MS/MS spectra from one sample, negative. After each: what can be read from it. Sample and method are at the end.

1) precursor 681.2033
255.0294:95 269.0454:82[C15H9O5-] 283.0245:131 297.0402:161[C16H9O6-] 298.0478:226[C16H10O6-•] 313.0716:999[C17H13O6-] 314.0753:75
Call: C31H37O17-; most likely C29H34O15 as [M+CH3COO]-. No structure assigned. (p = 0.79). Collision energy 27.5.

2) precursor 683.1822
57.0344:31 59.0137:53[C2H3O2-] 71.0138:74[C3H3O2-] 75.0087:210[C2H3O3-] 85.0295:106[C4H5O2-] 87.0087:35 99.0087:73[C4H3O3-] 119.0502:549[C8H7O-] 129.0194:199[C5H5O4-] 159.0301:69[C6H7O5-] 163.0400:844[C9H7O3-] 164.0435:33 177.0404:164[C6H9O6-] 195.0508:851[C6H11O7-] 327.0872:50[C18H15O6-] 341.0874:999[C15H17O9-] 342.0909:71 683.1837:100[C30H35O18- (precursor)]
Call: The ion is C30H35O18-. (p = 1.00). Collision energy 27.5.

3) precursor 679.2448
59.0138:322[C2H3O2-] 71.0138:287[C3H3O2-] 75.0087:134[C2H3O3-] 85.0295:225[C4H5O2-] 87.0087:75[C3H3O3-] 89.0245:121[C3H5O3-] 95.0138:54[C5H3O2-] 99.0088:69[C4H3O3-] 101.0243:44[C4H5O3-] 113.0245:310[C5H5O3-] 161.1335:71[C12H17-] 187.1120:40 205.1234:74[C13H17O2-] 249.0614:128[C9H13O8-] 267.0720:422[C9H15O9-] 455.1924:83[C22H31O10-] 499.1820:213[C23H31O12-] 679.2449:999[C29H43O18- (precursor)]
Call: The ion is C29H43O18-. (p = 0.96). Collision energy 27.5.

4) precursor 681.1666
60.9931:155[CHO3-] 88.9880:999[C2HO4-] 89.0244:33
Call: Tentative composition C30H33O18-. (p = 0.61). Collision energy 27.5.

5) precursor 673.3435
59.0138:108[C2H3O2-] 61.9883:151 71.0138:534[C3H3O2-] 101.0246:65[C4H5O3-] 109.0659:99[C7H9O-] 163.1128:84[C11H15O-] 171.1025:81[C9H15O3-] 183.1391:99[C11H19O2-] 199.1339:153[C11H19O3-] 207.1026:301[C12H15O3-] 209.1182:456[C12H17O3-] 211.1339:999[C12H19O3-] 225.1131:200[C12H17O4-] 227.1287:440[C12H19O4-] 253.0927:109[C9H17O8-] 401.2322:74 655.3339:106[C33H51O13-] 673.3427:136[C33H53O14- (precursor)]
Call: The ion is C33H53O14-. (p = 0.93). Collision energy 27.5.

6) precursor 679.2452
59.0138:275[C2H3O2-] 71.0138:249[C3H3O2-] 72.9931:44[C2HO3-] 75.0087:120[C2H3O3-] 85.0295:188[C4H5O2-] 87.0088:76[C3H3O3-] 89.0245:79[C3H5O3-] 95.0138:43[C5H3O2-] 99.0088:73[C4H3O3-] 101.0242:37[C4H5O3-] 113.0244:258[C5H5O3-] 161.1335:65[C12H17-] 205.1231:78[C13H17O2-] 249.0614:123[C9H13O8-] 267.0719:327[C9H15O9-] 455.1910:64 499.1818:292[C23H31O12-] 679.2446:999[C29H43O18- (precursor)]
Call: The ion is C29H43O18-. (p = 0.96). Collision energy 27.5.

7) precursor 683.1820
57.0345:37 59.0137:71[C2H3O2-] 71.0137:100[C3H3O2-] 75.0087:225[C2H3O3-] 85.0294:92[C4H5O2-] 87.0086:74[C3H3O3-] 99.0087:40[C4H3O3-] 119.0502:244[C8H7O-] 129.0193:154[C5H5O4-] 145.0296:41[C9H5O2-] 159.0298:53[C6H7O5-] 163.0399:321[C9H7O3-] 177.0403:408[C6H9O6-] 195.0508:577[C6H11O7-] 211.0760:79[C14H11O2-] 341.0873:999[C15H17O9-] 342.0909:76 683.1829:79[C30H35O18- (precursor)]
Call: The ion is C30H35O18-. (p = 1.00). Collision energy 27.5.

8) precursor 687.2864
59.0138:999[C2H3O2-] 71.0138:98[C3H3O2-] 73.0294:35 85.0295:52[C4H5O2-] 101.0245:74[C4H5O3-] 113.0244:39 161.0459:48[C6H9O5-] 269.1028:108[C13H17O6-] 311.1136:91[C15H19O7-]
Call: Tentative composition C32H47O16-. (p = 0.84). Collision energy 27.5.

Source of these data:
Source given for the study: Robinia pseudoacacia
MS platform: Q Exactive
Title: Reference metabolome of Robinia pseudoacacia, several tissues, redundant spectra removed
